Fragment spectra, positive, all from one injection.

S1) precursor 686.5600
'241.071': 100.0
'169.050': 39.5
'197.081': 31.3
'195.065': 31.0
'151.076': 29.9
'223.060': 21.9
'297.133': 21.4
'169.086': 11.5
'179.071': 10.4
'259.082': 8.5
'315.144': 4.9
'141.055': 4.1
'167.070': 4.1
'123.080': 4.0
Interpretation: No annotation. Retention 7.2 min.

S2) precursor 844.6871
'664.624': 100.0 <C42H82NO4+ loss of C6H12O6>
'262.253': 50.9 <C18H32N+>
'280.263': 45.9 <C18H34NO+>
'682.634': 18.2 <C42H84NO5+ loss of C6H10O5>
'646.614': 17.3 <C42H80NO3+ loss of C6H14O7>
'95.086': 15.4 <C7H11+>
'245.226': 8.5 <C18H29+>
'298.275': 8.0 <C18H36NO2+>
'263.235': 6.9
'107.085': 6.7 <C8H11+>
'81.070': 6.4 <C6H9+>
'133.101': 6.3 <C10H13+>
'384.383': 5.6 <C24H50NO2+>
'79.054': 5.5 <C6H7+>
'121.102': 5.5 <C9H13+>
'123.117': 5.3 <C9H15+>
'628.600': 4.9
'327.408': 4.7
'105.070': 4.4 <C8H9+>
'114.134': 4.3
'225.826': 4.3
'233.824': 4.3
'110.095': 3.9
'101.973': 3.4
Interpretation: Likely formula C48H93NO10 ([M+H]+, ion C48H94NO10+). Class: Sphingolipids. Retention 7.2 min.

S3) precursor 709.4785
'134.982': 100.0 <CH5NaO4P+>
'597.486': 93.2
'709.477': 30.0 <C38H71NaO8P+ precursor>
'575.505': 17.5 <C37H67O4+ loss of CH4NaO4P>
'81.070': 14.8 <C6H9+>
'95.086': 14.4 <C7H11+>
'85.101': 4.4 <C6H13+>
'109.101': 3.7
'83.086': 3.4
'453.240': 3.2
'123.117': 3.0
Interpretation: Likely formula C38H71O8P ([M+Na]+, ion C38H71NaO8P+). Class: Glycerophospholipids. Retention 7.3 min.
Ranked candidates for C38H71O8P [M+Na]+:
- CCCCCC=CCC=CCCCCCCCC(=O)OC(COC(=O)CCCCCCCCCCCCCCC)COP(=O)(O)OC (0.30)
- CCCCCC=CCC=CCCCCCCCC(=O)OCC(COP(=O)(O)OC)OC(=O)CCCCCCCCCCCCCCC (in silico) (0.05)
- CCCCCCC=CCC=CCCCCCCCC(=O)OC(COC(=O)CCCCCCCCCCCCCC)COP(=O)(O)OC (0.04)
- CCCCCC=CCC=CCCCCCCCCCC(=O)OC(COC(=O)CCCCCCCCCCCCC)COP(=O)(O)OC (0.03)
- not listed (0.58)

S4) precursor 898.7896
'601.519': 100.0 <C39H69O4+>
'599.505': 45.5 <C39H67O4+>
'81.070': 34.8 <C6H9+>
'95.085': 29.0 <C7H11+>
'83.086': 10.5 <C6H11+>
'109.101': 9.4 <C8H13+>
'79.055': 7.3 <C6H7+>
'93.070': 6.9 <C7H9+>
'121.101': 6.7 <C9H13+>
'620.570': 6.6
'170.078': 6.0
'163.883': 5.9
'77.036': 5.2
Interpretation: Level 3: TG 54:5 | C57H100O6 | [M+NH4]+. Retention 7.2 min.

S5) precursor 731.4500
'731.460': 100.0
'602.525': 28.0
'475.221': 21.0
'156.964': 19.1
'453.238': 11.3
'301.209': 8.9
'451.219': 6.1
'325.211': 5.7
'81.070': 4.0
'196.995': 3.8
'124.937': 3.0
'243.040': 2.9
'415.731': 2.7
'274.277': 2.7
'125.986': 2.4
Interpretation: Not annotated. Retention 7.2 min.

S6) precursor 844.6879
'664.625': 100.0 <C42H82NO4+ loss of C6H12O6>
'262.253': 41.5 <C18H32N+>
'280.263': 31.0 <C18H34NO+>
'682.634': 23.6 <C42H84NO5+ loss of C6H10O5>
'646.617': 17.9
'298.273': 13.0 <C18H36NO2+>
'95.086': 9.3 <C7H11+>
'263.237': 8.6 <C18H31O+>
'81.070': 7.4 <C6H9+>
'245.226': 6.9 <C18H29+>
'119.086': 5.2 <C9H11+>
'384.382': 5.1 <C24H50NO2+>
'628.604': 4.7
'121.101': 4.4 <C9H13+>
'97.101': 4.3 <C7H13+>
'107.085': 4.2 <C8H11+>
'250.252': 4.0
'316.285': 3.9
Interpretation: Likely formula C48H93NO10 ([M+H]+, ion C48H94NO10+). Class: Sphingolipids. Retention 7.4 min.

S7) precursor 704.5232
'575.504': 100.0 <C37H67O4+ loss of CH8NO4P>
'95.086': 21.9 <C7H11+>
'81.070': 20.3 <C6H9+>
'109.101': 12.3 <C8H13+>
'169.025': 7.4 <C4H10O5P+>
'85.101': 6.4 <C6H13+>
'123.117': 5.8 <C9H15+>
'93.070': 5.7 <C7H9+>
'83.086': 5.2 <C6H11+>
'79.054': 3.8
Interpretation: Composition C38H75NO8P+; not identified further. Class: Glycerophospholipids. Retention 7.3 min.

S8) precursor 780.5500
'146.982': 100.0 <C2H5NaO4P+>
'597.486': 62.2
'86.096': 43.3 <C5H12N+>
'721.478': 42.5 <C39H71NaO8P+ loss of C3H9N>
'780.553': 39.7 <C42H80NNaO8P+ precursor>
'575.506': 15.8
'81.070': 11.2 <C6H9+>
'95.086': 8.1 <C7H11+>
'109.101': 3.1
Interpretation: Likely formula C42H80NO8P ([M+Na]+, ion C42H80NNaO8P+). Class: Glycerophospholipids. Retention 7.2 min.

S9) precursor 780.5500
'146.982': 100.0 <C2H5NaO4P+>
'597.486': 52.2
'86.097': 35.4 <C5H12N+>
'721.478': 34.3 <C39H71NaO8P+ loss of C3H9N>
'780.551': 29.8 <C42H80NNaO8P+ precursor>
'575.504': 12.0 <C37H67O4+>
'95.086': 8.3 <C7H11+>
'81.070': 8.3 <C6H9+>
'109.101': 4.3 <C8H13+>
Interpretation: Likely formula C42H80NO8P ([M+Na]+, ion C42H80NNaO8P+). Class: Glycerophospholipids. Retention 7.3 min.

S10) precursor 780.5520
'146.982': 100.0 <C2H5NaO4P+>
'597.486': 61.6
'86.097': 48.2 <C5H12N+>
'721.479': 46.4 <C39H71NaO8P+ loss of C3H9N>
'780.551': 46.0 <C42H80NNaO8P+ precursor>
'575.503': 17.2
'81.070': 11.7 <C6H9+>
'95.086': 8.9 <C7H11+>
'109.101': 5.0 <C8H13+>
Interpretation: Likely formula C42H80NO8P ([M+Na]+, ion C42H80NNaO8P+). Class: Glycerophospholipids. Retention 7.4 min.

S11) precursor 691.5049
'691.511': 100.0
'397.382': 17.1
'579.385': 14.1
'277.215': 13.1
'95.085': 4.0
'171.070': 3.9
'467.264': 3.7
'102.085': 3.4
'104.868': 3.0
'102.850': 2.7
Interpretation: Not annotated. Retention 7.3 min.

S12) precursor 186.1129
'101.060': 100.0 <C5H9O2+ loss of C4H7NO>
'186.113': 38.2 <C9H16NO3+ precursor>
'87.044': 19.3 <C4H7O2+ loss of C5H9NO>
'121.966': 10.8
Interpretation: Composition C9H16NO3+; not identified further. Retention 7.3 min.

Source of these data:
Instrument: Q-Exactive
Sample: run type: blank
Project: Corn Time Laps II
